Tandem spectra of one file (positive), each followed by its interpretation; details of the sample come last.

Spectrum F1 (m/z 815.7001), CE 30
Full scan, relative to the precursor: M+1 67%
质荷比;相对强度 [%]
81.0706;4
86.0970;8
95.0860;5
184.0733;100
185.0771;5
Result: Level 3: SM 42:1;O2 | C47H95N2O6P | [M+H]+. Sum composition; the individual chains are not resolved. Elutes at 682 s.
Annotated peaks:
  86.0970 C5H12N+
  95.0860 C7H11+
  184.0733 C5H15NO4P+

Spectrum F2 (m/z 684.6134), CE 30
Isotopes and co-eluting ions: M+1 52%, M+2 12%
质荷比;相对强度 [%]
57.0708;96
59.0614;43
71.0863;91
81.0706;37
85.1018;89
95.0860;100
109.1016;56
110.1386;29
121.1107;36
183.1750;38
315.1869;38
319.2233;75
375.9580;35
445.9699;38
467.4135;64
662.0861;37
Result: C41H82NO6+; most likely C41H78O6 as [M+NH4]+. No structure assigned. Likely class: Glycerolipids. Estimated probability 1.00. Elutes at 683 s.
Annotated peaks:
  57.0708 C4H9+
  71.0863 C5H11+
  81.0706 C6H9+
  85.1018 C6H13+
  95.0860 C7H11+
  109.1016 C8H13+
  183.1750 C12H23O+

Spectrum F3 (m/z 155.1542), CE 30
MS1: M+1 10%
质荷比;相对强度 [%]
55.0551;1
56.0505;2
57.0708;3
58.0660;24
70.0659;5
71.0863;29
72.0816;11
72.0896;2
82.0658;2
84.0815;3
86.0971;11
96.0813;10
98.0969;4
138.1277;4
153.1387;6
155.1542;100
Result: The ion is C9H19N2+. Estimated probability 0.98. Elutes at 684 s.
Annotated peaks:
  56.0505 C3H6N+ loss of C6H13N
  57.0708 C4H9+ loss of C5H10N2
  58.0660 C3H8N+ loss of C6H11N
  70.0659 C4H8N+ loss of C5H11N
  71.0863 C5H11+ loss of C4H8N2
  72.0816 C4H10N+ loss of C5H9N
  82.0658 C5H8N+ loss of C4H11N
  84.0815 C5H10N+ loss of C4H9N
  86.0971 C5H12N+ loss of C4H7N
  96.0813 C6H10N+ loss of C3H9N
  98.0969 C6H12N+ loss of C3H7N
  138.1277 C9H16N+ loss of NH3
  155.1542 precursor

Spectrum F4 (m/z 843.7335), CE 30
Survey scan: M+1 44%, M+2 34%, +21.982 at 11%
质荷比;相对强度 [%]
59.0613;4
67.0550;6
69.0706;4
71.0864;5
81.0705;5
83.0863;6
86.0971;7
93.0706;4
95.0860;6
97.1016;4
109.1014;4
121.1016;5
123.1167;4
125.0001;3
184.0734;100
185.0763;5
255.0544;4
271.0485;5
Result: Level 3: SM 44:1;O2 | C49H99N2O6P | [M+H]+. Elutes at 685 s.
Annotated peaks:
  67.0550 C5H7+
  69.0706 C5H9+
  71.0864 C5H11+
  81.0705 C6H9+
  83.0863 C6H11+
  86.0971 C5H12N+
  95.0860 C7H11+
  109.1014 C8H13+
  121.1016 C9H13+
  184.0734 C5H15NO4P+

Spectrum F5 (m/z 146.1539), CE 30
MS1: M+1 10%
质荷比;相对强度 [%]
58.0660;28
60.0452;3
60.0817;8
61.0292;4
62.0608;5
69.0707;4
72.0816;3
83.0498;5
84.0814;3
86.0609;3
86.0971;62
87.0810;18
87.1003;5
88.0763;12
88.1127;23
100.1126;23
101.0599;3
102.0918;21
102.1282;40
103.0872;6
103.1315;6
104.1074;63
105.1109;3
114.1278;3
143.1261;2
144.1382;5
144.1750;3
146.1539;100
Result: The ion is C8H20NO+. Estimated probability 0.93. Elutes at 687 s.
Annotated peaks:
  58.0660 C3H8N+ loss of C5H12O
  60.0452 C2H6NO+ loss of C6H14
  60.0817 C3H10N+ loss of C5H10O
  62.0608 C2H8NO+ loss of C6H12
  69.0707 C5H9+ loss of C3H11NO
  72.0816 C4H10N+ loss of C4H10O
  84.0814 C5H10N+ loss of C3H10O
  86.0971 C5H12N+ loss of C3H8O
  87.0810 C5H11O+ loss of C3H9N
  88.0763 C4H10NO+ loss of C4H10
  88.1127 C5H14N+ loss of C3H6O
  100.1126 C6H14N+ loss of C2H6O
  102.0918 C5H12NO+ loss of C3H8
  102.1282 C6H16N+ loss of C2H4O
  104.1074 C5H14NO+ loss of C3H6
  146.1539 precursor

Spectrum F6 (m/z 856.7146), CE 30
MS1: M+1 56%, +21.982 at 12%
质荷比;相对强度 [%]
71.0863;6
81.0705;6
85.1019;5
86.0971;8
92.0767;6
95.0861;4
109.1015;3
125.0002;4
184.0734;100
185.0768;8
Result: ether phosphatidylcholine; PC O-42:2; C50H98NO7P; [M+H]+. Elutes at 688 s.
Annotated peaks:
  71.0863 C5H11+
  81.0705 C6H9+
  85.1019 C6H13+
  86.0971 C5H12N+
  95.0861 C7H11+
  125.0002 C2H6O4P+
  184.0734 C5H15NO4P+

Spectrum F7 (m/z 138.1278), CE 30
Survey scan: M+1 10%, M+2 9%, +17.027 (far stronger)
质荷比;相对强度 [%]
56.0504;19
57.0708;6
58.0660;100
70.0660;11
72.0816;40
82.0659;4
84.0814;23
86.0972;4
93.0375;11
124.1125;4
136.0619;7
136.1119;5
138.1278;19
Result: The ion is C9H16N+. Estimated probability 0.99. Elutes at 688 s.
Annotated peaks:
  56.0504 C3H6N+ loss of C6H10
  57.0708 C4H9+ loss of C5H7N
  58.0660 C3H8N+ loss of C6H8
  70.0660 C4H8N+ loss of C5H8
  72.0816 C4H10N+ loss of C5H6
  84.0814 C5H10N+ loss of C4H6
  86.0972 C5H12N+ loss of C4H4
  138.1278 precursor

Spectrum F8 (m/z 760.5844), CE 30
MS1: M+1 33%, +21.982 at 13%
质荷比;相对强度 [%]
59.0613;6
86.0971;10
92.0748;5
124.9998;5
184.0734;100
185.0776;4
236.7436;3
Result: PC 34:1, C42H82NO8P, [M+H]+; phosphatidylcholine by its class-specific fragments. Sum composition; the individual chains are not resolved. Elutes at 689 s.
Annotated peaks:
  86.0971 C5H12N+
  124.9998 C2H6O4P+
  184.0734 C5H15NO4P+

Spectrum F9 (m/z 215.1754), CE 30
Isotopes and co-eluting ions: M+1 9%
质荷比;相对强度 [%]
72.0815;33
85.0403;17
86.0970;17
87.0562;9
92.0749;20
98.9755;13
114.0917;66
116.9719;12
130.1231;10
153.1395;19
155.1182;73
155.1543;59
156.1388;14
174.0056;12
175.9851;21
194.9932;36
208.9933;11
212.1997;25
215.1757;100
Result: C11H23N2O2+; most likely C11H22N2O2 as [M+H]+. No structure assigned. Estimated probability 0.94. Elutes at 691 s.
Chance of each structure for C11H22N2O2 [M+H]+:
  CC(=O)CC(C)NCCCCNC(C)=O, p=11%
  N-(4-acetamidobutyl)pentanamide, CCCCC(=O)NCCCCNC(C)=O (in silico), p=6%
  none of these, p=83%
Annotated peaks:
  72.0815 C4H10N+ loss of C7H13NO2
  85.0403 C3H5N2O+ loss of C8H18O
  86.0970 C5H12N+ loss of C6H11NO2
  87.0562 C3H7N2O+ loss of C8H16O
  114.0917 C6H12NO+ loss of C5H11NO
  130.1231 C7H16NO+ loss of C4H7NO
  153.1395 C9H17N2+ loss of C2H6O2
  155.1182 C8H15N2O+ loss of C3H8O
  155.1543 C9H19N2+ loss of C2H4O2
  156.1388 C9H18NO+ loss of C2H5NO
  215.1757 precursor

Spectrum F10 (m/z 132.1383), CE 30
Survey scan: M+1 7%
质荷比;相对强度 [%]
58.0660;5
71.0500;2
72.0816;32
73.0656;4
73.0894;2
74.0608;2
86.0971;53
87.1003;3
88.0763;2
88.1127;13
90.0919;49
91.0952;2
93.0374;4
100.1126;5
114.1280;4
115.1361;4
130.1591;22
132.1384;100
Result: The ion is C7H18NO+. Likely class: Organonitrogen compounds. Estimated probability 0.99. Elutes at 694 s.
Annotated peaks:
  58.0660 C3H8N+ loss of C4H10O
  72.0816 C4H10N+ loss of C3H8O
  73.0656 C4H9O+ loss of C3H9N
  86.0971 C5H12N+ loss of C2H6O
  88.1127 C5H14N+ loss of C2H4O
  90.0919 C4H12NO+ loss of C3H6
  100.1126 C6H14N+ loss of CH4O
  114.1280 C7H16N+ loss of H2O
  132.1384 precursor

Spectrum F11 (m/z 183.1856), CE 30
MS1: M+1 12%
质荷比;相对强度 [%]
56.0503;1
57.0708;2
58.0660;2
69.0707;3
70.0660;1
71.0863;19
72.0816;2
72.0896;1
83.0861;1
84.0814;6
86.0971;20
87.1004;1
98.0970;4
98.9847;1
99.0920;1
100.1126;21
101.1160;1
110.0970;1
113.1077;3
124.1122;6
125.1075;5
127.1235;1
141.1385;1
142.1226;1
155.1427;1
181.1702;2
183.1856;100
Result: The ion is C11H23N2+. Estimated probability 0.99. Elutes at 694 s.
Annotated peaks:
  57.0708 C4H9+ loss of C7H14N2
  58.0660 C3H8N+ loss of C8H15N
  69.0707 C5H9+ loss of C6H14N2
  71.0863 C5H11+ loss of C6H12N2
  72.0816 C4H10N+ loss of C7H13N
  83.0861 C6H11+ loss of C5H12N2
  84.0814 C5H10N+ loss of C6H13N
  86.0971 C5H12N+ loss of C6H11N
  98.0970 C6H12N+ loss of C5H11N
  99.0920 C5H11N2+ loss of C6H12
  100.1126 C6H14N+ loss of C5H9N
  113.1077 C6H13N2+ loss of C5H10
  124.1122 C8H14N+ loss of C3H9N
  125.1075 C7H13N2+ loss of C4H10
  127.1235 C7H15N2+ loss of C4H8
  183.1856 precursor

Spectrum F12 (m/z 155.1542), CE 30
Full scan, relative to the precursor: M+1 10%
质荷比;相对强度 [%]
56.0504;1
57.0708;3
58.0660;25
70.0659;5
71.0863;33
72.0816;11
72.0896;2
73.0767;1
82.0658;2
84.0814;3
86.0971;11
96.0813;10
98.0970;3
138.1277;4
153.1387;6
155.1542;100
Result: The ion is C9H19N2+. Estimated probability 0.98. Elutes at 696 s.
Annotated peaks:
  57.0708 C4H9+ loss of C5H10N2
  58.0660 C3H8N+ loss of C6H11N
  70.0659 C4H8N+ loss of C5H11N
  71.0863 C5H11+ loss of C4H8N2
  72.0816 C4H10N+ loss of C5H9N
  82.0658 C5H8N+ loss of C4H11N
  84.0814 C5H10N+ loss of C4H9N
  86.0971 C5H12N+ loss of C4H7N
  96.0813 C6H10N+ loss of C3H9N
  98.0970 C6H12N+ loss of C3H7N
  138.1277 C9H16N+ loss of NH3
  155.1542 precursor

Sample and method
Organism or sample type: Homo sapiens
Mass spectrometer: Thermo Q Exactive Orbitrap
Strain: THP1
Genotype: IFITM3 overexpression
Material: cultured cells
Run details: group: THP1 Oe-IFITM3; chromatography: Reversed phase; ACQUITY UPLC HSS T3 (150 x 2.1mm,1.8um)
Dataset: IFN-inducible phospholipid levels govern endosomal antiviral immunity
